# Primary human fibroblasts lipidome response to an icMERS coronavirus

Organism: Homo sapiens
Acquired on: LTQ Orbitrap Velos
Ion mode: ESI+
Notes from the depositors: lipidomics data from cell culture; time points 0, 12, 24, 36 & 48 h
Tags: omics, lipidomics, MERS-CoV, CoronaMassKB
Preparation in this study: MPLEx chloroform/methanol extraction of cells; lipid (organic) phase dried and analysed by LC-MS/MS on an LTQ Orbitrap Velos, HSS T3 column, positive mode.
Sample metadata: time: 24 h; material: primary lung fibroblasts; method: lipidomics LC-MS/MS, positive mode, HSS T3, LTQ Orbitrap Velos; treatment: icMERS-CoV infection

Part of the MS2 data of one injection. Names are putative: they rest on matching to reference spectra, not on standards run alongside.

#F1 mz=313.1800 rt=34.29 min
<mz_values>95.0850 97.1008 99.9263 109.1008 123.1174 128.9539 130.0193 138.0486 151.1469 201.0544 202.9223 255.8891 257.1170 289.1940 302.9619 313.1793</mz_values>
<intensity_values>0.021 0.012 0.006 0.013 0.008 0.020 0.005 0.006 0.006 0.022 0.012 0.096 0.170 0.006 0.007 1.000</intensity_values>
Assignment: The ion is C20H25O3+.
Peak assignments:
313.1793 C20H25O3+ (precursor)
257.1170 C16H17O3+ (loss of C4H8)
201.0544 C12H9O3+
123.1174 C9H15+
109.1008 C8H13+
97.1008 C7H13+
95.0850 C7H11+

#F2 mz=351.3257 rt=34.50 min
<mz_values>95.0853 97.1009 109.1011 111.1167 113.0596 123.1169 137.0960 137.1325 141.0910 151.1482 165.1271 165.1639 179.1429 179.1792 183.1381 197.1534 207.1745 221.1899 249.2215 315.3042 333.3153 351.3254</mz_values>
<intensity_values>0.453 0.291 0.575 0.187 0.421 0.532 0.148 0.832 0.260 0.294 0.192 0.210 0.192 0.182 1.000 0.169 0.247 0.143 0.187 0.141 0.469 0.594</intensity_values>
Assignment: The ion is C23H43O2+.
Peak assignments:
351.3254 C23H43O2+ (precursor)
333.3153 C23H41O+ (loss of H2O)
315.3042 C23H39+ (loss of 2 H2O)
249.2215 C17H29O+
221.1899 C15H25O+
207.1745 C14H23O+
197.1534 C12H21O2+
183.1381 C11H19O2+
179.1792 C13H23+
179.1429 C12H19O+
165.1639 C12H21+
165.1271 C11H17O+
151.1482 C11H19+
141.0910 C8H13O2+
137.1325 C10H17+
137.0960 C9H13O+
123.1169 C9H15+
113.0596 C6H9O2+
111.1167 C8H15+
109.1011 C8H13+
97.1009 C7H13+
95.0853 C7H11+

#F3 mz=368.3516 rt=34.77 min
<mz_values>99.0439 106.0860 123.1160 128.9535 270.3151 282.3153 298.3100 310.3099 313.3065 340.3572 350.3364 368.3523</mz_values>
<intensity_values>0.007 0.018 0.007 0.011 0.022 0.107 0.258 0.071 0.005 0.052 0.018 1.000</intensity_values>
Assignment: The ion is C23H46NO2+.
Peak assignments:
368.3523 C23H46NO2+ (precursor)
340.3572 C22H46NO+ (loss of CO)
310.3099 C20H40NO+ (loss of C3H6O)
298.3100 C19H40NO+ (loss of C4H6O)
282.3153 C19H40N+ (loss of C4H6O2)
270.3151 C18H40N+ (loss of C5H6O2)
106.0860 C4H12NO2+

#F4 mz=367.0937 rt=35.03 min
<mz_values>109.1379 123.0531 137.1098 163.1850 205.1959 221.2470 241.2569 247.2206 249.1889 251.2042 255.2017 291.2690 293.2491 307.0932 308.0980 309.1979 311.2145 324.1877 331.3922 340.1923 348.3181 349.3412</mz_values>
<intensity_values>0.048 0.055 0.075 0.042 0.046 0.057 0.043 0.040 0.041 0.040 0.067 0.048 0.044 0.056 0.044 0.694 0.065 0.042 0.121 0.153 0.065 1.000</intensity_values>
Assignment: No confident match or formula.

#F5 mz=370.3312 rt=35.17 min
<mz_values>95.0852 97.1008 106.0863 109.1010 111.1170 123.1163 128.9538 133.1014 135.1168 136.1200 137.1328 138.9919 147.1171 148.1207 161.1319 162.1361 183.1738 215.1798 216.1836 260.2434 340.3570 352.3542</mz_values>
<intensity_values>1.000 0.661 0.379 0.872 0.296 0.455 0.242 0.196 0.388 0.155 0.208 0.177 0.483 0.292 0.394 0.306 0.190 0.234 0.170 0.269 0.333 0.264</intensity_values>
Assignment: The ion is C22H44NO3+.
Peak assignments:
183.1738 C12H23O+
161.1319 C12H17+
147.1171 C11H15+
137.1328 C10H17+
135.1168 C10H15+
133.1014 C10H13+
123.1163 C9H15+
111.1170 C8H15+
109.1010 C8H13+
106.0863 C4H12NO2+
97.1008 C7H13+
95.0852 C7H11+

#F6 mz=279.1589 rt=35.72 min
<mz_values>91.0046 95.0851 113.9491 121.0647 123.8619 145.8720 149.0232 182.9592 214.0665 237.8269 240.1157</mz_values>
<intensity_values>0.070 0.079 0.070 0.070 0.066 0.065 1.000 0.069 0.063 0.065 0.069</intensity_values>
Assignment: Likely formula C16H22O4 ([M+H]+, ion C16H23O4+).
Chance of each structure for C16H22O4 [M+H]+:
Dibutyl phthalate, CCCCOC(=O)c1ccccc1C(=O)OCCCC (0.37)
Diisobutyl phthalate, CC(C)COC(=O)c1ccccc1C(=O)OCC(C)C (0.06)
Octyl hydrogen phthalate, CCCCCCCCOC(=O)c1ccccc1C(=O)O (0.04)
2-Methyl butyl propyl phthalate, CCCOC(=O)c1ccccc1C(=O)OCC(C)CC (0.03)
none of these (0.50)
Peak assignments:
149.0232 C8H5O3+
121.0647 C8H9O+
95.0851 C7H11+

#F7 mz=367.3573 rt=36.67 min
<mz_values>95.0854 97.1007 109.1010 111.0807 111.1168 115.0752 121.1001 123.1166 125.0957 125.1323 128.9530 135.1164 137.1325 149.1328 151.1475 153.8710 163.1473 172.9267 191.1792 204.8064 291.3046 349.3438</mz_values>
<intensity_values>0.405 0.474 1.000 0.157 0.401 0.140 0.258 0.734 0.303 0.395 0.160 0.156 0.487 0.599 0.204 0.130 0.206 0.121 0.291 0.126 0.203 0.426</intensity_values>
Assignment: Likely formula C24H46O2 ([M+H]+, ion C24H47O2+).
Peak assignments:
291.3046 C21H39+ (loss of C3H8O2)
191.1792 C14H23+
163.1473 C12H19+
151.1475 C11H19+
149.1328 C11H17+
137.1325 C10H17+
135.1164 C10H15+
125.1323 C9H17+
125.0957 C8H13O+
123.1166 C9H15+
115.0752 C6H11O2+
111.1168 C8H15+
111.0807 C7H11O+
109.1010 C8H13+
97.1007 C7H13+
95.0854 C7H11+

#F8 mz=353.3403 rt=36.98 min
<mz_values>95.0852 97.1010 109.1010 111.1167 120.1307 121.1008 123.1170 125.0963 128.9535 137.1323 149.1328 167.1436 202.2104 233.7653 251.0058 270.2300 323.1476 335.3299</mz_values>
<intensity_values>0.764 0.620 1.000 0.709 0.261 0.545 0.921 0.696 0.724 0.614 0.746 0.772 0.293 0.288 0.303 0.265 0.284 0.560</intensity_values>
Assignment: Likely formula C23H44O2 ([M+H]+, ion C23H45O2+).
Peak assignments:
335.3299 C23H43O+ (loss of H2O)
167.1436 C11H19O+
149.1328 C11H17+
137.1323 C10H17+
125.0963 C8H13O+
123.1170 C9H15+
121.1008 C9H13+
111.1167 C8H15+
109.1010 C8H13+
97.1010 C7H13+
95.0852 C7H11+

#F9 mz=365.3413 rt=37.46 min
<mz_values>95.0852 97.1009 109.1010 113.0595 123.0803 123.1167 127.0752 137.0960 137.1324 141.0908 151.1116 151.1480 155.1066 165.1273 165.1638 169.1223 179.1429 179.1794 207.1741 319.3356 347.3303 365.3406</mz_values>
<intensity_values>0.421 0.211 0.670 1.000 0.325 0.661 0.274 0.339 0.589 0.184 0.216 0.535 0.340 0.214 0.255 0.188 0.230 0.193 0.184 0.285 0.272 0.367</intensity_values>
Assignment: The ion is C24H45O2+.
Peak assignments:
365.3406 C24H45O2+ (precursor)
347.3303 C24H43O+ (loss of H2O)
319.3356 C23H43+ (loss of CH2O2)
207.1741 C14H23O+
179.1794 C13H23+
179.1429 C12H19O+
169.1223 C10H17O2+
165.1638 C12H21+
165.1273 C11H17O+
155.1066 C9H15O2+
151.1480 C11H19+
151.1116 C10H15O+
141.0908 C8H13O2+
137.1324 C10H17+
137.0960 C9H13O+
127.0752 C7H11O2+
123.1167 C9H15+
123.0803 C8H11O+
113.0595 C6H9O2+
109.1010 C8H13+
97.1009 C7H13+
95.0852 C7H11+

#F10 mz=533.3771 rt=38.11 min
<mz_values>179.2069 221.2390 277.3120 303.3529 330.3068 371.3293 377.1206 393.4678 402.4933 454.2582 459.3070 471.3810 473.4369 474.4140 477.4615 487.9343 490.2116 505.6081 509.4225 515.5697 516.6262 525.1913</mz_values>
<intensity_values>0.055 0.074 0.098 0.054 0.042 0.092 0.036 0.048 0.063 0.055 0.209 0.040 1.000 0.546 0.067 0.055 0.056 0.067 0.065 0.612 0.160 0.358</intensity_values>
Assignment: No confident match or formula.

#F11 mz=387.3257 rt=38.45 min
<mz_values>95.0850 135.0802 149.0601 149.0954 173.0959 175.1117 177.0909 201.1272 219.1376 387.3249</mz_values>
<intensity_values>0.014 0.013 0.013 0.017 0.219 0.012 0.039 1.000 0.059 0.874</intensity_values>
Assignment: Ion formula probably C26H43O2+.
Peak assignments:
387.3249 C26H43O2+ (precursor)
219.1376 C14H19O2+
201.1272 C14H17O+
173.0959 C12H13O+

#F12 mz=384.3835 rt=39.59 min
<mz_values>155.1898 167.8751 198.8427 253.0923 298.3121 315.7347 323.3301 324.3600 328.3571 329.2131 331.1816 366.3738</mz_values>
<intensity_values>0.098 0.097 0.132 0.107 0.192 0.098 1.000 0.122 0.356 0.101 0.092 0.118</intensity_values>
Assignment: The ion is C24H50NO2+.
Chance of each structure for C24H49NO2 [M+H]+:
NAE 22:0, CCCCCCCCCCCCCCCCCCCCCC(=O)NCCO (0.13)
none of these (0.87)
Peak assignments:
366.3738 C24H48NO+ (loss of H2O)
328.3571 C21H46NO+ (loss of C3H4O)
323.3301 C22H43O+ (loss of C2H7NO)

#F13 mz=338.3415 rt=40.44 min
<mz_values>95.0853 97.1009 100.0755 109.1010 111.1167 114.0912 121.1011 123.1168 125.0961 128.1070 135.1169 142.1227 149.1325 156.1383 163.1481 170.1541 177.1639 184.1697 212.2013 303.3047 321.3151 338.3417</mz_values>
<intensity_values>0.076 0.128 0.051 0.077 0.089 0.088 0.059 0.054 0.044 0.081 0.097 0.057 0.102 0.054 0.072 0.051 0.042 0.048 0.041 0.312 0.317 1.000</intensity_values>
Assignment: C22H43NO, seen as [M+H]+: FA 22:1 amide.
Peak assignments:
338.3417 C22H44NO+ (precursor)
321.3151 C22H41O+ (loss of NH3)
303.3047 C22H39+ (loss of H2O + NH3)
212.2013 C13H26NO+
184.1697 C11H22NO+
177.1639 C13H21+
170.1541 C10H20NO+
163.1481 C12H19+
156.1383 C9H18NO+
149.1325 C11H17+
142.1227 C8H16NO+
135.1169 C10H15+
128.1070 C7H14NO+
123.1168 C9H15+
121.1011 C9H13+
114.0912 C6H12NO+
111.1167 C8H15+
109.1010 C8H13+
97.1009 C7H13+

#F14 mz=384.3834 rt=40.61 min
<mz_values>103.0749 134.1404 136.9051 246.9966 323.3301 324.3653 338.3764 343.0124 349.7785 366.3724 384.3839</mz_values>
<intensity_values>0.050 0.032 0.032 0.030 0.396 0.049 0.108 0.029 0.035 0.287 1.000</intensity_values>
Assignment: Likely formula C24H49NO2 ([M+H]+, ion C24H50NO2+).
Chance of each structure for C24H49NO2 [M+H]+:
NAE 22:0, CCCCCCCCCCCCCCCCCCCCCC(=O)NCCO (0.29)
none of these (0.71)
Peak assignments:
384.3839 C24H50NO2+ (precursor)
366.3724 C24H48NO+ (loss of H2O)
338.3764 C23H48N+ (loss of CH2O2)
323.3301 C22H43O+ (loss of C2H7NO)
103.0749 C5H11O2+

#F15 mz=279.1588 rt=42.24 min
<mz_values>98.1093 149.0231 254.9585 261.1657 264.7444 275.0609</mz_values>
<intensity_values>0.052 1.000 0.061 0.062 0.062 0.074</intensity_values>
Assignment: Likely formula C16H22O4 ([M+H]+, ion C16H23O4+). Class: Benzene and substituted derivatives.
Chance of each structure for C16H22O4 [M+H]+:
Octyl hydrogen phthalate, CCCCCCCCOC(=O)c1ccccc1C(=O)O (0.30)
Diisobutyl phthalate, CC(C)COC(=O)c1ccccc1C(=O)OCC(C)C (0.06)
Dibutyl phthalate, CCCCOC(=O)c1ccccc1C(=O)OCCCC (0.06)
none of these (0.58)
Peak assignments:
149.0231 C8H5O3+

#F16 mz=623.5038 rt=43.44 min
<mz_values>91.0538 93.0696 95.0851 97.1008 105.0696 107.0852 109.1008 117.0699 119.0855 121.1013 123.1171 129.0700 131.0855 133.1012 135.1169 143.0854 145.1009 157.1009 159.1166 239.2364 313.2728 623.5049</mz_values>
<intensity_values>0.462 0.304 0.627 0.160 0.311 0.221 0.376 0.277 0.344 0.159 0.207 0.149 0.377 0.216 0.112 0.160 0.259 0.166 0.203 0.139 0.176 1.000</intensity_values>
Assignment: Likely formula C41H68O5 ([M+H-H2O]+, ion C41H67O4+).
Peak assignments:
623.5049 C41H67O4+ (precursor)
313.2728 C19H37O3+
239.2364 C16H31O+
159.1166 C12H15+
157.1009 C12H13+
145.1009 C11H13+
143.0854 C11H11+
135.1169 C10H15+
133.1012 C10H13+
131.0855 C10H11+
129.0700 C10H9+
123.1171 C9H15+
121.1013 C9H13+
119.0855 C9H11+
117.0699 C9H9+
109.1008 C8H13+
107.0852 C8H11+
105.0696 C8H9+
97.1008 C7H13+
95.0851 C7H11+
93.0696 C7H9+
91.0538 C7H7+

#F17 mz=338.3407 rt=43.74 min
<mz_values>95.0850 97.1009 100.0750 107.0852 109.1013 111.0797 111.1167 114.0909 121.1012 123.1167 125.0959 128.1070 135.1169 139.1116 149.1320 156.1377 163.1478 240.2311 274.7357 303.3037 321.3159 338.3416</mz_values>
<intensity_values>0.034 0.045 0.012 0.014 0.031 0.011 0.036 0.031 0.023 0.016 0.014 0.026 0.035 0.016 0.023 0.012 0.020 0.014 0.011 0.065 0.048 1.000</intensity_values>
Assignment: [M+H]+ of C22H43NO. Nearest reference: FA 22:1 amide; the fit is partial. The chain is known only by its carbons and double bonds.
Peak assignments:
338.3416 C22H44NO+ (precursor)
321.3159 C22H41O+ (loss of NH3)
303.3037 C22H39+ (loss of H2O + NH3)
163.1478 C12H19+
156.1377 C9H18NO+
149.1320 C11H17+
139.1116 C9H15O+
135.1169 C10H15+
128.1070 C7H14NO+
125.0959 C8H13O+
123.1167 C9H15+
121.1012 C9H13+
114.0909 C6H12NO+
111.1167 C8H15+
109.1013 C8H13+
107.0852 C8H11+
100.0750 C5H10NO+
97.1009 C7H13+
95.0850 C7H11+

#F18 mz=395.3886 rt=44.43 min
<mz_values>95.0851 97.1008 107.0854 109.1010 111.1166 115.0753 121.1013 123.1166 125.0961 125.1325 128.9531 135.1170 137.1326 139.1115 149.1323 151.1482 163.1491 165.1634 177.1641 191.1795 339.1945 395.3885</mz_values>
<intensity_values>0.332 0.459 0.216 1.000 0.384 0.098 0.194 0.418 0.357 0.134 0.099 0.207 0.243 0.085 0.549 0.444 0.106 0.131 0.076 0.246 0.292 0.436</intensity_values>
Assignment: The ion is C26H51O2+.
Peak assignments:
395.3885 C26H51O2+ (precursor)
191.1795 C14H23+
177.1641 C13H21+
165.1634 C12H21+
151.1482 C11H19+
149.1323 C11H17+
139.1115 C9H15O+
137.1326 C10H17+
135.1170 C10H15+
125.1325 C9H17+
125.0961 C8H13O+
123.1166 C9H15+
121.1013 C9H13+
115.0753 C6H11O2+
111.1166 C8H15+
109.1010 C8H13+
107.0854 C8H11+
97.1008 C7H13+
95.0851 C7H11+

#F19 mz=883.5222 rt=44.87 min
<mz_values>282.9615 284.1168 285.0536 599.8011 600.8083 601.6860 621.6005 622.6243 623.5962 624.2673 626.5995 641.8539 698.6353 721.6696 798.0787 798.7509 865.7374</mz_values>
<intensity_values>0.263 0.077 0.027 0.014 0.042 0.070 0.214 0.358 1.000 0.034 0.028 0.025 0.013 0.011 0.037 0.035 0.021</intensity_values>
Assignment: Unknown.

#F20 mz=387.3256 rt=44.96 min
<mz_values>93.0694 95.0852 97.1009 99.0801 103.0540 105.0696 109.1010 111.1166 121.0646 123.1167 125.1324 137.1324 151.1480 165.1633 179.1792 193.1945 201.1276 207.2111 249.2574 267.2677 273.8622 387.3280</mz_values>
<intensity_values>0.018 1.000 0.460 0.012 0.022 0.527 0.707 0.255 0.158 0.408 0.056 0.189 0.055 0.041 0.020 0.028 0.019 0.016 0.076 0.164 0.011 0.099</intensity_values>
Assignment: The ion is C26H43O2+.
Peak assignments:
387.3280 C26H43O2+ (precursor)
267.2677 C18H35O+
249.2574 C18H33+
165.1633 C12H21+
151.1480 C11H19+
137.1324 C10H17+
125.1324 C9H17+
123.1167 C9H15+
121.0646 C8H9O+
111.1166 C8H15+
109.1010 C8H13+
105.0696 C8H9+
97.1009 C7H13+
95.0852 C7H11+

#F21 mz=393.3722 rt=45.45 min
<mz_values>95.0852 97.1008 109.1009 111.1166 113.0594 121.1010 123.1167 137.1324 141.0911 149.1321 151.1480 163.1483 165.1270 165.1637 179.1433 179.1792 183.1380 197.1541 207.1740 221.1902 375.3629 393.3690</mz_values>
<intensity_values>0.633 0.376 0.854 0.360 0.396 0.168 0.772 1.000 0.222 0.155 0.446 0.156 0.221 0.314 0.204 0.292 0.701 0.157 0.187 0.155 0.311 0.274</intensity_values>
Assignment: Ion formula probably C26H49O2+.
Peak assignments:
393.3690 C26H49O2+ (precursor)
375.3629 C26H47O+ (loss of H2O)
221.1902 C15H25O+
207.1740 C14H23O+
197.1541 C12H21O2+
183.1380 C11H19O2+
179.1792 C13H23+
179.1433 C12H19O+
165.1637 C12H21+
165.1270 C11H17O+
163.1483 C12H19+
151.1480 C11H19+
149.1321 C11H17+
141.0911 C8H13O2+
137.1324 C10H17+
123.1167 C9H15+
121.1010 C9H13+
113.0594 C6H9O2+
111.1166 C8H15+
109.1009 C8H13+
97.1008 C7H13+
95.0852 C7H11+

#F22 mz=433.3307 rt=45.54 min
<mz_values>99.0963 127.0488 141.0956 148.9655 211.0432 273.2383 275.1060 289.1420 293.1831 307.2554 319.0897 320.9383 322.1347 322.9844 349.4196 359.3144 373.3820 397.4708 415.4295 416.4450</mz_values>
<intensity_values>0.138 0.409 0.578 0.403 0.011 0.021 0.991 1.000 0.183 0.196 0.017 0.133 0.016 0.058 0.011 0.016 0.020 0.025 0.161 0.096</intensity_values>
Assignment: Not annotated.

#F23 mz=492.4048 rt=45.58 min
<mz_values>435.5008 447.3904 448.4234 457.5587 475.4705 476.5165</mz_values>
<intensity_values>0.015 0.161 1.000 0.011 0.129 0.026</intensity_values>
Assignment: No annotation.

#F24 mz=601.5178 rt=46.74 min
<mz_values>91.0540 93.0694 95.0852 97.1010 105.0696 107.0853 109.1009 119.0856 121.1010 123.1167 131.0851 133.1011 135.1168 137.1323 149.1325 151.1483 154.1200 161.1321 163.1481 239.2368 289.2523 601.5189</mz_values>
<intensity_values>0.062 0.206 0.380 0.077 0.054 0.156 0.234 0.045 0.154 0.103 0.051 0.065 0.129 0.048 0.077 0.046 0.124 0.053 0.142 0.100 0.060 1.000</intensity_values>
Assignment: Likely formula C39H70O5 ([M+H-H2O]+, ion C39H69O4+).
Peak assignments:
601.5189 C39H69O4+ (precursor)
289.2523 C20H33O+
239.2368 C16H31O+
163.1481 C12H19+
161.1321 C12H17+
151.1483 C11H19+
149.1325 C11H17+
137.1323 C10H17+
135.1168 C10H15+
133.1011 C10H13+
131.0851 C10H11+
123.1167 C9H15+
121.1010 C9H13+
119.0856 C9H11+
109.1009 C8H13+
107.0853 C8H11+
105.0696 C8H9+
97.1010 C7H13+
95.0852 C7H11+
93.0694 C7H9+
91.0540 C7H7+

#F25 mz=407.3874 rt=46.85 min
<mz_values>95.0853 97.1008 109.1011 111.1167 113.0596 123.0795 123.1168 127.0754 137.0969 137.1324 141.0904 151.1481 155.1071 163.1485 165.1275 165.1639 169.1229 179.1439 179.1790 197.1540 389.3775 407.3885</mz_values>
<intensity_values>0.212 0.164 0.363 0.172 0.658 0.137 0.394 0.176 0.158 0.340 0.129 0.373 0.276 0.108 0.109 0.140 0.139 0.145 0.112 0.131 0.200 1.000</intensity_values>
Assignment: The ion is C27H51O2+.
Peak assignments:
407.3885 C27H51O2+ (precursor)
389.3775 C27H49O+ (loss of H2O)
197.1540 C12H21O2+
179.1790 C13H23+
169.1229 C10H17O2+
165.1639 C12H21+
165.1275 C11H17O+
163.1485 C12H19+
155.1071 C9H15O2+
151.1481 C11H19+
141.0904 C8H13O2+
137.1324 C10H17+
137.0969 C9H13O+
127.0754 C7H11O2+
123.1168 C9H15+
123.0795 C8H11O+
113.0596 C6H9O2+
111.1167 C8H15+
109.1011 C8H13+
97.1008 C7H13+
95.0853 C7H11+
